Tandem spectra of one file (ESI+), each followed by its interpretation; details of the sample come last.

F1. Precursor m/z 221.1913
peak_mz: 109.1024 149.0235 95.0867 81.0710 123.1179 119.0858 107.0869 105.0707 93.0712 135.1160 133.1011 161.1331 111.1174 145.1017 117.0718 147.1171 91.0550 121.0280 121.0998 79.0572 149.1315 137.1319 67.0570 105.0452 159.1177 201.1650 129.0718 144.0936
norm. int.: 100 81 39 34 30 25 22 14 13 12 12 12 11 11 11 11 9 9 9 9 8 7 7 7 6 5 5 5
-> Composition C15H25O+; not identified further. Elutes at 342 s.
Peak formulas, by exact mass: 161.1331 C12H17+ loss of C3H8O; 159.1177 C12H15+ loss of C3H10O; 147.1171 C11H15+ loss of C4H10O; 133.1011 C10H13+ loss of C5H12O; 123.1179 C9H15+ loss of C6H10O; 119.0858 C9H11+ loss of C6H14O; 111.1174 C8H15+ loss of C7H10O; 109.1024 C8H13+ loss of C7H12O; 107.0869 C8H11+ loss of C7H14O; 105.0707 C8H9+ loss of C7H16O; 95.0867 C7H11+ loss of C8H14O; 93.0712 C7H9+ loss of C8H16O; 91.0550 C7H7+ loss of C8H18O; 81.0710 C6H9+ loss of C9H16O
Structure candidates for C15H24O [M+H]+, most likely first: b-Caryophyllene oxide, C=C1CCC2OC2(C)CCC2C1CC2(C)C 27%; something else 73%

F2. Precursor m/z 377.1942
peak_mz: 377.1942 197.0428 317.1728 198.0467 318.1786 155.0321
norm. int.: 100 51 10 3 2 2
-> Ion C19H30NaO6+, likely [M+Na]+ of C19H30O6; structure open. Elutes at 348 s.
Peak formulas, by exact mass: 377.1942 precursor; 317.1728 C17H26NaO4+ loss of C2H4O2; 197.0428 C7H10NaO5+ loss of C12H20O; 155.0321 C5H8NaO4+

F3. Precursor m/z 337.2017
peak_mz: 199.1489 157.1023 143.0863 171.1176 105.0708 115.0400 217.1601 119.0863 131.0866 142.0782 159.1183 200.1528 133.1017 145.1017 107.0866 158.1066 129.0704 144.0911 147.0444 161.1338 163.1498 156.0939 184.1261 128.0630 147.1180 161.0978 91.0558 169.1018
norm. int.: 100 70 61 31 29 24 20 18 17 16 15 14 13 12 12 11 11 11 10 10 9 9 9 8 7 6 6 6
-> Composition C19H29O5+; not identified further. Elutes at 349 s.
Peak formulas, by exact mass: 217.1601 C15H21O+ loss of C4H8O4; 199.1489 C15H19+ loss of C4H10O5; 171.1176 C13H15+ loss of C6H14O5; 169.1018 C13H13+ loss of C6H16O5; 163.1498 C12H19+ loss of C7H10O5; 161.1338 C12H17+ loss of C7H12O5; 161.0978 C11H13O+ loss of C8H16O4; 159.1183 C12H15+ loss of C7H14O5; 157.1023 C12H13+ loss of C7H16O5; 147.1180 C11H15+ loss of C8H14O5; 147.0444 C9H7O2+ loss of C10H22O3; 145.1017 C11H13+ loss of C8H16O5; 143.0863 C11H11+ loss of C8H18O5; 142.0782 C11H10+•; 133.1017 C10H13+; 131.0866 C10H11+; 129.0704 C10H9+; 119.0863 C9H11+; 115.0400 C5H7O3+; 107.0866 C8H11+; 105.0708 C8H9+

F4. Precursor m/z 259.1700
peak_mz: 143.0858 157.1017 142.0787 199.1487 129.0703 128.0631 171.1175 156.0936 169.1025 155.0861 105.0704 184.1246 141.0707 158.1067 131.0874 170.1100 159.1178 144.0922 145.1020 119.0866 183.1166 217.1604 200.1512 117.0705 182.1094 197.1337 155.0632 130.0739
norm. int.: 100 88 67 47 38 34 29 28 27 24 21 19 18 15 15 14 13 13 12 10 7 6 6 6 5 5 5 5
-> Composition C17H23O2+; not identified further. Likely class: Prenol lipids. Elutes at 349 s.
Peak formulas, by exact mass: 217.1604 C15H21O+ loss of C2H2O; 199.1487 C15H19+ loss of C2H4O2; 197.1337 C15H17+ loss of C2H6O2; 171.1175 C13H15+ loss of C4H8O2; 170.1100 C13H14+•; 169.1025 C13H13+ loss of C4H10O2; 159.1178 C12H15+ loss of C5H8O2; 157.1017 C12H13+ loss of C5H10O2; 156.0936 C12H12+•; 155.0861 C12H11+ loss of C5H12O2; 145.1020 C11H13+ loss of C6H10O2; 143.0858 C11H11+ loss of C6H12O2; 142.0787 C11H10+•; 141.0707 C11H9+ loss of C6H14O2; 129.0703 C10H9+ loss of C7H14O2; 128.0631 C10H8+•; 119.0866 C9H11+ loss of C8H12O2; 117.0705 C9H9+ loss of C8H14O2; 105.0704 C8H9+ loss of C9H14O2

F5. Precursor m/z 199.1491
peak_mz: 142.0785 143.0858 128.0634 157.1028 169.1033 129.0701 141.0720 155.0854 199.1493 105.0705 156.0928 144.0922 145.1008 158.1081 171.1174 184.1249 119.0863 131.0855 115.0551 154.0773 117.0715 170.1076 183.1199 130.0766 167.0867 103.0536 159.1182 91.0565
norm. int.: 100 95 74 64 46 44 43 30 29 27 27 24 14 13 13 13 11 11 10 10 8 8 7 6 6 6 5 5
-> Composition C15H19+; not identified further. Possibly an in-source product of F3. Elutes at 349 s.
Peak formulas, by exact mass: 199.1493 precursor; 184.1249 C14H16+•; 171.1174 C13H15+ loss of C2H4; 159.1182 C12H15+ loss of C3H4; 157.1028 C12H13+ loss of C3H6; 143.0858 C11H11+ loss of C4H8; 142.0785 C11H10+•; 131.0855 C10H11+ loss of C5H8; 129.0701 C10H9+ loss of C5H10; 128.0634 C10H8+•; 119.0863 C9H11+ loss of C6H8; 117.0715 C9H9+ loss of C6H10; 115.0551 C9H7+ loss of C6H12; 105.0705 C8H9+ loss of C7H10

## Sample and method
Source given for the study: food metagenome
Instrument: maXis
Material: food
Method: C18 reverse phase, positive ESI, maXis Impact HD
Extract: ethanol-water
Study: GFOP - Food - Plate1-26;28
Accession: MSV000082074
